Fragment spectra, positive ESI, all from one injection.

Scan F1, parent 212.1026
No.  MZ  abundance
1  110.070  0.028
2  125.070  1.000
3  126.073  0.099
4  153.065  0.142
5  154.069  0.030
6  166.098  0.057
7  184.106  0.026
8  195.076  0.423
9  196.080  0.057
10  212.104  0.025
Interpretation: Ion C9H14N3O3+, likely [M+H]+ of C9H13N3O3; structure open. Retention 1.9 min.
Peaks: 125.070: C6H9N2O+ (C3H5NO2 lost); 153.065: C7H9N2O2+ (C2H5NO lost); 195.076: C9H11N2O3+ (NH3 lost); 212.104: C9H14N3O3+ (precursor)
Ranked candidates for C9H13N3O3 [M+H]+: NC(=O)CC1NC(=O)C2CCCN2C1=O (in silico) (6%); 2-amino-3-(4,6-dimethyl-2-oxopyrimidin-1-yl)propanoic acid, Cc1cc(C)n(CC(N)C(=O)O)c(=O)n1 (4%); none of these (90%)

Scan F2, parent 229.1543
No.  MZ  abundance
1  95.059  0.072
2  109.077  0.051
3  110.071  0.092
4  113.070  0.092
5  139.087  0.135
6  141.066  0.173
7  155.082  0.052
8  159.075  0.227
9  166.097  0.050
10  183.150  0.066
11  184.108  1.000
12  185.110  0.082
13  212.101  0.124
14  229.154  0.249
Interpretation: The ion is C11H21N2O3+. Possibly formed in the source. Retention 2.5 min.
Peaks: 95.059: C5H7N2+; 113.070: C5H9N2O+; 139.087: C7H11N2O+ (C4H10O2 lost); 155.082: C7H11N2O2+ (C4H10O lost); 159.075: C6H11N2O3+ (C5H10 lost); 229.154: C11H21N2O3+ (precursor)

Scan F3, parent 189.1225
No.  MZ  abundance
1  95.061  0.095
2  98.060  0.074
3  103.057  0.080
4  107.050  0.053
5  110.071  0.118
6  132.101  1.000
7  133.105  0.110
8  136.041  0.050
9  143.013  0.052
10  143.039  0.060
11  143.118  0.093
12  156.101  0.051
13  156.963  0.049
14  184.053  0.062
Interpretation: Ion C8H17N2O3+, likely [M+H]+ of C8H16N2O3; structure open. Class: Carboxylic acids and derivatives. Retention 2.4 min.
Peaks: 95.061: C5H7N2+ (C3H10O3 lost); 98.060: C5H8NO+ (C3H9NO2 lost); 132.101: C6H14NO2+ (C2H3NO lost)
Ranked candidates for C8H16N2O3 [M+H]+: Gly-Leu, CC(C)CC(NC(=O)CN)C(=O)O (43%); Gly-Ile, CCC(C)C(NC(=O)CN)C(=O)O (5%); H-Gly-NLE-OH, CCCCC(NC(=O)CN)C(=O)O (3%); none of these (49%)

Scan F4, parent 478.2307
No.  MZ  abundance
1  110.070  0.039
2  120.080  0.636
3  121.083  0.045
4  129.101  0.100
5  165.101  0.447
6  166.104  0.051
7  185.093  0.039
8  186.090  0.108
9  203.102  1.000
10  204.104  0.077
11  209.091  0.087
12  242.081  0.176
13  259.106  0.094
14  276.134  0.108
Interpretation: Ion C22H32N5O7+, likely [M+H]+ of C22H31N5O7; structure open. Retention 3.4 min.
Peaks: 120.080: C8H10N+; 129.101: C6H13N2O+; 165.101: C9H13N2O+; 203.102: C8H15N2O4+; 209.091: C10H13N2O3+; 259.106: C14H15N2O3+; 276.134: C14H18N3O3+
Ranked candidates for C22H31N5O7 [M+H]+: NC(=O)CCC(NC(=O)C(N)Cc1ccccc1)C(=O)N1CCCC1C(=O)NC(CO)C(=O)O (in silico) (22%); none of these (78%)

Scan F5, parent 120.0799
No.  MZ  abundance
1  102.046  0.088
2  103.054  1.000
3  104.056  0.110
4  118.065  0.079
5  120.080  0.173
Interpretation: The ion is C8H10N+. Retention 2.5 min.
Peaks: 103.054: C8H7+ (NH3 lost); 120.080: C8H10N+ (precursor)

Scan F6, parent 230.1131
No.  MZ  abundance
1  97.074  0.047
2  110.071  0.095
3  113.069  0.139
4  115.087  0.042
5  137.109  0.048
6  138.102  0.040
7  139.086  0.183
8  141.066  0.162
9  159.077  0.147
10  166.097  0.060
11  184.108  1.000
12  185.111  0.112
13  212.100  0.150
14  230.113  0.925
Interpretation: Ion C9H16N3O4+, likely [M+H]+ of C9H15N3O4; structure open. Class: Carboxylic acids and derivatives. Retention 2.4 min.
Peaks: 110.071: C5H8N3+; 113.069: C5H9N2O+; 115.087: C5H11N2O+; 139.086: C7H11N2O+ (C2H5NO3 lost); 159.077: C6H11N2O3+ (C3H5NO lost); 166.097: C8H12N3O+ (CH2O2 + H2O lost); 184.108: C8H14N3O2+ (CH2O2 lost); 230.113: C9H16N3O4+ (precursor)

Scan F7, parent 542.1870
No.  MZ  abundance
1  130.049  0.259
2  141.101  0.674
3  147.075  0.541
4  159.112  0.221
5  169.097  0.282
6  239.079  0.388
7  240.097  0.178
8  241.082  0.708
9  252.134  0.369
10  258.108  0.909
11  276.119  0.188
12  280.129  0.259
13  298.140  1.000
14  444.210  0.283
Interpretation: Ion C18H33N5O12P+, likely [M+H]+ of C18H32N5O12P; structure open. Class: Polypeptides. Retention 2.7 min.
Peaks: 130.049: C5H8NO3+; 141.101: C7H13N2O+; 147.075: C5H11N2O3+; 159.112: C7H15N2O2+; 169.097: C8H13N2O2+; 239.079: C12H9N5O+•; 240.097: C10H14N3O4+; 241.082: C8H18O6P+; 252.134: C10H23NO4P+

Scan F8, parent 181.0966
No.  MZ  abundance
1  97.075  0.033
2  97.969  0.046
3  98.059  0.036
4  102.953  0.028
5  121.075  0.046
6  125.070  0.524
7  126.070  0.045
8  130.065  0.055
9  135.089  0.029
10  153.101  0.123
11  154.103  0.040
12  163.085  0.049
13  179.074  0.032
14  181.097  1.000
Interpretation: The ion is C9H13N2O2+. Retention 2.9 min.
Peaks: 97.075: C5H9N2+ (C4H4O2 lost); 98.059: C5H8NO+ (C4H5NO lost); 121.075: C7H9N2+ (C2H4O2 lost); 125.070: C6H9N2O+ (C3H4O lost); 153.101: C8H13N2O+ (CO lost); 163.085: C9H11N2O+ (H2O lost); 181.097: C9H13N2O2+ (precursor)

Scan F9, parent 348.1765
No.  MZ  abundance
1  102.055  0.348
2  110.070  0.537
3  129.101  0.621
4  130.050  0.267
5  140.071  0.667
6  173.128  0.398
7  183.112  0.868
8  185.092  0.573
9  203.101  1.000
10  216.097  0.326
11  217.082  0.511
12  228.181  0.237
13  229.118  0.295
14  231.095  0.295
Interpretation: Ion C14H26N3O7+, likely [M+H]+ of C14H25N3O7; structure open. Retention 2.0 min.
Peaks: 102.055: C4H8NO2+; 110.070: C5H8N3+; 129.101: C6H13N2O+; 130.050: C5H8NO3+; 173.128: C8H17N2O2+; 183.112: C9H15N2O2+; 185.092: C8H13N2O3+; 203.101: C8H15N2O4+; 216.097: C8H14N3O4+

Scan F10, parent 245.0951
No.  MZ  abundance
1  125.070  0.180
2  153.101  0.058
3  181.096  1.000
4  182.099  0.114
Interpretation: The ion is C10H17N2O3S+. Retention 2.9 min.
Peaks: 125.070: C6H9N2O+; 153.101: C8H13N2O+ (C2H4O2S lost); 181.096: C9H13N2O2+ (CH4OS lost)

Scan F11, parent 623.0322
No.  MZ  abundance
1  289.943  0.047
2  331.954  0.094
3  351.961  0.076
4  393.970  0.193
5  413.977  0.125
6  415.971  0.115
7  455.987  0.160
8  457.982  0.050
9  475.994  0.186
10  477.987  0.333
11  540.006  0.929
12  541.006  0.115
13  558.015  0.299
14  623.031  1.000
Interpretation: No confident match or formula. Retention 3.1 min.

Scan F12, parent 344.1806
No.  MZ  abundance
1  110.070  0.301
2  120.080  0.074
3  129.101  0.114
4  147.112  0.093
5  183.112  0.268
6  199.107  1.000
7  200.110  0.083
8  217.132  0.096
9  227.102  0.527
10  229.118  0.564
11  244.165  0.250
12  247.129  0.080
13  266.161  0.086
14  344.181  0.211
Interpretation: Ion C15H26N3O6+, likely [M+H]+ of C15H25N3O6; structure open. Class: Carboxylic acids and derivatives. Retention 2.8 min.
Peaks: 110.070: C5H8N3+; 120.080: C8H10N+; 129.101: C6H13N2O+; 147.112: C6H15N2O2+; 183.112: C9H15N2O2+; 199.107: C9H15N2O3+; 217.132: C13H17N2O+; 227.102: C10H15N2O4+; 229.118: C10H17N2O4+; 244.165: C11H22N3O3+; 344.181: C15H26N3O6+ (precursor)

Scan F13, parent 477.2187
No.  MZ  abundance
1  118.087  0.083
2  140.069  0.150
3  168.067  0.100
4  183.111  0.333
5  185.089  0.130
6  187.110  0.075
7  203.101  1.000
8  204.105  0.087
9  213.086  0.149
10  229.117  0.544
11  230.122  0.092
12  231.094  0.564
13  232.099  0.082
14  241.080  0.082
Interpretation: Ion C19H33N4O10+, likely [M+H]+ of C19H32N4O10; structure open. Class: Polypeptides. Retention 2.6 min.
Peaks: 140.069: C7H10NO2+; 187.110: C13H15O+; 203.101: C8H15N2O4+; 213.086: C9H13N2O4+; 229.117: C10H17N2O4+; 241.080: C10H13N2O5+
Ranked candidates for C19H32N4O10 [M+H]+: CC(C)C(NC(=O)C(CCC(=O)O)NC(=O)C(CCC(=O)O)NC(=O)C(N)C(C)O)C(=O)O (in silico) (14%); none of these (86%)

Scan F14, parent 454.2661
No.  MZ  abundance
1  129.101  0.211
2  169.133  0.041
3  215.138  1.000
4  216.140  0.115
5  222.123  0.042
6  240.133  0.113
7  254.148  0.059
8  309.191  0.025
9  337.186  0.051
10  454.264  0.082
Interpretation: Ion C21H36N5O6+, likely [M+H]+ of C21H35N5O6; structure open. Class: Polypeptides. Retention 3.0 min.
Peaks: 169.133: C9H17N2O+; 215.138: C10H19N2O3+; 222.123: C11H16N3O2+; 240.133: C11H18N3O3+; 254.148: C12H20N3O3+; 337.186: C16H25N4O4+; 454.264: C21H36N5O6+ (precursor)
Ranked candidates for C21H35N5O6 [M+H]+: CC(C)C(NC(=O)C1CCCN1C(=O)C(CCCCN)NC(=O)C1CCC(=O)N1)C(=O)O (in silico) (22%); none of these (78%)

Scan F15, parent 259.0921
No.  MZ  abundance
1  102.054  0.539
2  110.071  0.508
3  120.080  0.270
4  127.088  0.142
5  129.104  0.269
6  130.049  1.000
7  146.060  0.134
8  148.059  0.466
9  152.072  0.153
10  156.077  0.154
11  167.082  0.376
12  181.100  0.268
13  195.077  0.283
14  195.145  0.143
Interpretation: The ion is C10H15N2O6+. Class: Carboxylic acids and derivatives. Retention 3.1 min.
Peaks: 102.054: C4H8NO2+; 120.080: C8H10N+; 130.049: C5H8NO3+; 146.060: C9H8NO+; 148.059: C5H10NO4+; 167.082: C8H11N2O2+ (C2H4O4 lost)

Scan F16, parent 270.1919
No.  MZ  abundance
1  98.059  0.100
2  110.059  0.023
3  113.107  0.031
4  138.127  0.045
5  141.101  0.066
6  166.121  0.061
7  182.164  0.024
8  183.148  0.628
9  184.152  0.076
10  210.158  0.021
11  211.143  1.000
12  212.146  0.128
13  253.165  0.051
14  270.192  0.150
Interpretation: Ion C12H24N5O2+, likely [M+H]+ of C12H23N5O2; structure open. Class: Carboxylic acids and derivatives. Retention 3.2 min.
Peaks: 98.059: C5H8NO+; 138.127: C9H16N+; 141.101: C7H13N2O+; 166.121: C10H16NO+; 183.148: C10H19N2O+ (C2H5N3O lost); 211.143: C11H19N2O2+ (CH5N3 lost); 253.165: C12H21N4O2+ (NH3 lost); 270.192: C12H24N5O2+ (precursor)
Ranked candidates for C12H23N5O2 [M+H]+: cyclo(L-Leu-Arg), CC(C)CC1NC(=O)C(CCCNC(=N)N)NC1=O (44%); CCC(C)C1NC(=O)C(CCCNC(=N)N)NC1=O (in silico) (7%); none of these (49%)

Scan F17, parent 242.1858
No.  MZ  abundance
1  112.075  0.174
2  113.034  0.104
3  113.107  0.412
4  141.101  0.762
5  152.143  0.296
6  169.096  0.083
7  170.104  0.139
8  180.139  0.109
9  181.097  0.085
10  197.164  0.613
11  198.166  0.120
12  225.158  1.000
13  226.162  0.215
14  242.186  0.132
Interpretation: Ion C12H24N3O2+, likely [M+H]+ of C12H23N3O2; structure open. Retention 2.4 min.
Peaks: 112.075: C6H10NO+; 113.034: C4H5N2O2+; 113.107: C6H13N2+; 141.101: C7H13N2O+; 152.143: C10H18N+ (C2H6N2O2 lost); 169.096: C8H13N2O2+ (C4H11N lost); 197.164: C11H21N2O+ (CH3NO lost); 225.158: C12H21N2O2+ (NH3 lost); 242.186: C12H24N3O2+ (precursor)
Ranked candidates for C12H23N3O2 [M+H]+: 3-(4-aminobutyl)-6-(2-methylpropyl)piperazine-2,5-dione, CC(C)CC1NC(=O)C(CCCCN)NC1=O (25%); 3-(4-aminobutyl)-6-[(2S)-butan-2-yl]piperazine-2,5-dione, CCC(C)C1NC(=O)C(CCCCN)NC1=O (in silico) (6%); none of these (69%)

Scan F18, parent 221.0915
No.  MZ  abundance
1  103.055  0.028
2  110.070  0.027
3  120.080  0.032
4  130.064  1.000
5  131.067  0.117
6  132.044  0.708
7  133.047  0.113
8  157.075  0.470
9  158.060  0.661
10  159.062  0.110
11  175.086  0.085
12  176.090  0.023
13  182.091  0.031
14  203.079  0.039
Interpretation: Ion C11H13N2O3+, likely [M+H]+ of C11H12N2O3; structure open. Class: Indoles and derivatives. Retention 2.0 min.
Peaks: 130.064: C9H8N+ (C2H5NO3 lost); 132.044: C8H6NO+ (C3H7NO2 lost); 157.075: C10H9N2+ (CH2O2 + H2O lost); 158.060: C10H8NO+ (CH5NO2 lost); 175.086: C10H11N2O+ (CH2O2 lost)
Ranked candidates for C11H12N2O3 [M+H]+: Oxindolylalanine, NC(CC1C(=O)Nc2ccccc21)C(=O)O (39%); 2-amino-3-(3-hydroxyindol-3-yl)propanoic acid, NC(CC1(O)C=Nc2ccccc21)C(=O)O (5%); 2-(3-amino-2-oxo-3,4-dihydro-1H-quinolin-4-yl)acetic acid, NC1C(=O)Nc2ccccc2C1CC(=O)O (4%); NC1CC2(O)C(O)c3ccccc3N2C1=O (in silico) (3%); none of these (49%)

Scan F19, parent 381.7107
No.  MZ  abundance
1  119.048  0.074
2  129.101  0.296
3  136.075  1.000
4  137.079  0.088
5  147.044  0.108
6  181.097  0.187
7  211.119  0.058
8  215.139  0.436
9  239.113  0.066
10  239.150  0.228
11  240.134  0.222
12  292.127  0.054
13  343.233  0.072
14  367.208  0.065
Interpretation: No annotation. Retention 2.4 min.

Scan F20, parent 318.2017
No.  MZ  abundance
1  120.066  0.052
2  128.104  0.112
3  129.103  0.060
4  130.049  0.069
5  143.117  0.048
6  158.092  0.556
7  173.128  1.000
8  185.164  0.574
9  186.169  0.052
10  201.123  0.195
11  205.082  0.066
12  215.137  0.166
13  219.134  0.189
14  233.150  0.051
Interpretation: Ion C14H28N3O5+, likely [M+H]+ of C14H27N3O5; structure open. Retention 2.2 min.
Peaks: 120.066: C4H10NO3+; 130.049: C5H8NO3+; 143.117: C7H15N2O+; 158.092: C6H12N3O2+; 173.128: C8H17N2O2+; 185.164: C10H21N2O+; 201.123: C9H17N2O3+; 215.137: C10H19N2O3+

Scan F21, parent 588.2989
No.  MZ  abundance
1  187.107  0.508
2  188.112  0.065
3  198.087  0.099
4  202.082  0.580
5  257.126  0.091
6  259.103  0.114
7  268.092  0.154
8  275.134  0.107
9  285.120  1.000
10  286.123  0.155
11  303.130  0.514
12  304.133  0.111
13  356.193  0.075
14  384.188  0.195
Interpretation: Ion C24H42N7O10+, likely [M+H]+ of C24H41N7O10; structure open. Class: Carboxylic acids and derivatives. Retention 3.1 min.
Peaks: 187.107: C8H15N2O3+; 198.087: C8H12N3O3+; 259.103: C9H15N4O5+; 268.092: C11H14N3O5+; 275.134: C10H19N4O5+

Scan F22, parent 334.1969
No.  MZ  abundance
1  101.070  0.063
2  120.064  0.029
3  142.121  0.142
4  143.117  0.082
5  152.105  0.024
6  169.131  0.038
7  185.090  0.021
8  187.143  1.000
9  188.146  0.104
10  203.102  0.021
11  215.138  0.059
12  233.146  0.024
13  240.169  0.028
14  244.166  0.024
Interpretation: Ion C14H28N3O6+, likely [M+H]+ of C14H27N3O6; structure open. Retention 2.1 min.
Peaks: 101.070: C4H9N2O+; 142.121: C8H16NO+; 143.117: C7H15N2O+; 187.143: C9H19N2O2+; 215.138: C10H19N2O3+
Ranked candidates for C14H27N3O6 [M+H]+: Leu-Thr-Thr, CC(C)CC(N)C(=O)NC(C(=O)NC(C(=O)O)C(C)O)C(C)O (10%); Ile-Thr-Thr, CCC(C)C(N)C(=O)NC(C(=O)NC(C(=O)O)C(C)O)C(C)O (4%); Thr-Ile-Thr, CCC(C)C(NC(=O)C(N)C(C)O)C(=O)NC(C(=O)O)C(C)O (4%); none of these (82%)

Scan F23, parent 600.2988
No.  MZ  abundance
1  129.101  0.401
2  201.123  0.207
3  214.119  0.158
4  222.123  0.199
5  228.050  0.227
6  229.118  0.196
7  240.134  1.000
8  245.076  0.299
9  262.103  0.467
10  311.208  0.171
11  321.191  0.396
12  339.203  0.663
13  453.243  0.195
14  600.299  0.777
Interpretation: Ion C25H42N7O10+, likely [M+H]+ of C25H41N7O10; structure open. Retention 2.3 min.
Peaks: 129.101: C6H13N2O+; 201.123: C9H17N2O3+; 222.123: C11H16N3O2+; 240.134: C11H18N3O3+; 262.103: C10H12N7O2+; 321.191: C16H25N4O3+; 600.299: C25H42N7O10+ (precursor)
Ranked candidates for C25H41N7O10 [M+H]+: CC(C)C(NC(=O)C(CCCCN)NC(=O)C1CCC(=O)N1)C(=O)NC(CC(N)=O)C(=O)NC(CCC(=O)O)C(=O)O (in silico) (15%); none of these (85%)

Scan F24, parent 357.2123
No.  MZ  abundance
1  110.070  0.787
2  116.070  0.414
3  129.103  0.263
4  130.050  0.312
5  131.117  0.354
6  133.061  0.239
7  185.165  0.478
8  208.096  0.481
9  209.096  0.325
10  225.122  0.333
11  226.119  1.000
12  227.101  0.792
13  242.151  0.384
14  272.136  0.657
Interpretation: Ion C16H29N4O5+, likely [M+H]+ of C16H28N4O5; structure open. Retention 3.3 min.
Peaks: 110.070: C5H8N3+; 116.070: C5H10NO2+; 130.050: C5H8NO3+; 131.117: C6H15N2O+; 185.165: C10H21N2O+; 208.096: C11H14NO3+; 225.122: C11H17N2O3+; 226.119: C10H16N3O3+; 227.101: C10H15N2O4+; 242.151: C14H18N4+•; 272.136: C12H20N2O5+•

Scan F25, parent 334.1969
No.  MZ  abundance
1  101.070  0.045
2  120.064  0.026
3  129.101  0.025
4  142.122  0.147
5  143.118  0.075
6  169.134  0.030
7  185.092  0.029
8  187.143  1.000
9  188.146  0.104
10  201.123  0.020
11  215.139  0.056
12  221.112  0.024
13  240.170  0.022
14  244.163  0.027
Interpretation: Ion C14H28N3O6+, likely [M+H]+ of C14H27N3O6; structure open. Class: Polypeptides. Retention 2.1 min.
Peaks: 101.070: C4H9N2O+; 142.122: C8H16NO+; 143.118: C7H15N2O+; 187.143: C9H19N2O2+; 215.139: C10H19N2O3+
Ranked candidates for C14H27N3O6 [M+H]+: Leu-Thr-Thr, CC(C)CC(N)C(=O)NC(C(=O)NC(C(=O)O)C(C)O)C(C)O (10%); Ile-Thr-Thr, CCC(C)C(N)C(=O)NC(C(=O)NC(C(=O)O)C(C)O)C(C)O (4%); Thr-Ile-Thr, CCC(C)C(NC(=O)C(N)C(C)O)C(=O)NC(C(=O)O)C(C)O (4%); none of these (82%)

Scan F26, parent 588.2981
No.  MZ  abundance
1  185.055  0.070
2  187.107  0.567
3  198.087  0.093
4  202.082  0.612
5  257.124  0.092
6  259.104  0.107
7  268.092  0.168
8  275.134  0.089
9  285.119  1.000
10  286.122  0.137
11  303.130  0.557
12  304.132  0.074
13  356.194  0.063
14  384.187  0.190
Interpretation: Ion C24H42N7O10+, likely [M+H]+ of C24H41N7O10; structure open. Class: Carboxylic acids and derivatives. Retention 3.1 min.
Peaks: 187.107: C8H15N2O3+; 257.124: C10H17N4O4+; 275.134: C10H19N4O5+; 285.119: C11H17N4O5+; 384.187: C16H26N5O6+

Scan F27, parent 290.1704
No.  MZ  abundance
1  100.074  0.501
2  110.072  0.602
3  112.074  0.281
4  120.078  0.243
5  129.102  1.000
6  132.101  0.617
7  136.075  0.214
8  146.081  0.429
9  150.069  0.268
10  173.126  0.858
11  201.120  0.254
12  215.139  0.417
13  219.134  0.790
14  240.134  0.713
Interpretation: Ion C12H24N3O5+, likely [M+H]+ of C12H23N3O5; structure open. Retention 3.3 min.
Peaks: 110.072: C5H8N3+; 112.074: C6H10NO+; 129.102: C6H13N2O+; 132.101: C6H14NO2+; 136.075: C8H10NO+; 146.081: C6H12NO3+; 215.139: C10H19N2O3+ (C2H5NO2 lost); 219.134: C9H19N2O4+ (C3H5NO lost); 240.134: C11H18N3O3+ (CH6O2 lost)

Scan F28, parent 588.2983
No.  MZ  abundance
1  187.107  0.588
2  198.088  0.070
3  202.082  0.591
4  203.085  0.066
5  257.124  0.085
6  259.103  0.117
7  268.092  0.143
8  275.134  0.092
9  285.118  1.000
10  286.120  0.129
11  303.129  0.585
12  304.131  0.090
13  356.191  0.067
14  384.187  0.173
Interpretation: Ion C24H42N7O10+, likely [M+H]+ of C24H41N7O10; structure open. Class: Carboxylic acids and derivatives. Retention 3.2 min.
Peaks: 187.107: C8H15N2O3+; 259.103: C9H15N4O5+; 275.134: C10H19N4O5+; 285.118: C11H17N4O5+; 303.129: C11H19N4O6+; 384.187: C16H26N5O6+

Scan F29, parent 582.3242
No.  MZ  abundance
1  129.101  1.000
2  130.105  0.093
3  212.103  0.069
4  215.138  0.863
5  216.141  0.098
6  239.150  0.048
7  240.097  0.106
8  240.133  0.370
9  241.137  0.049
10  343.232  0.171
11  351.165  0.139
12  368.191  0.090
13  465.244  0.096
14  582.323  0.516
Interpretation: Ion C26H44N7O8+, likely [M+H]+ of C26H43N7O8; structure open. Class: Polypeptides. Retention 2.9 min.
Peaks: 129.101: C6H13N2O+; 215.138: C10H19N2O3+; 240.133: C11H18N3O3+; 343.232: C16H31N4O4+; 351.165: C16H23N4O5+; 368.191: C16H26N5O5+; 465.244: C21H33N6O6+; 582.323: C26H44N7O8+ (precursor)

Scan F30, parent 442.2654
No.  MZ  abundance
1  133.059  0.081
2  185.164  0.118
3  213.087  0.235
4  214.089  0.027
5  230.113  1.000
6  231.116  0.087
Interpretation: Ion C20H36N5O6+, likely [M+H]+ of C20H35N5O6; structure open. Retention 3.3 min.
Peaks: 185.164: C10H21N2O+; 213.087: C9H13N2O4+; 230.113: C9H16N3O4+
Ranked candidates for C20H35N5O6 [M+H]+: CCC(C)C(N)C(=O)NC(C(=O)N1CCCC1C(=O)NC(CC(N)=O)C(=O)O)C(C)C (in silico) (10%); CC(C)CC(N)C(=O)NC(C(=O)N1CCCC1C(=O)NC(CC(N)=O)C(=O)O)C(C)C (in silico) (7%); none of these (83%)

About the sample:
Mass spectrometer: maXis
Run type: medium control
Extract: methanol-water (4:1)
Time: day 11
Medium: BHI broth, anaerobic
Data set: C.acnes and S.aureus BHI coculture
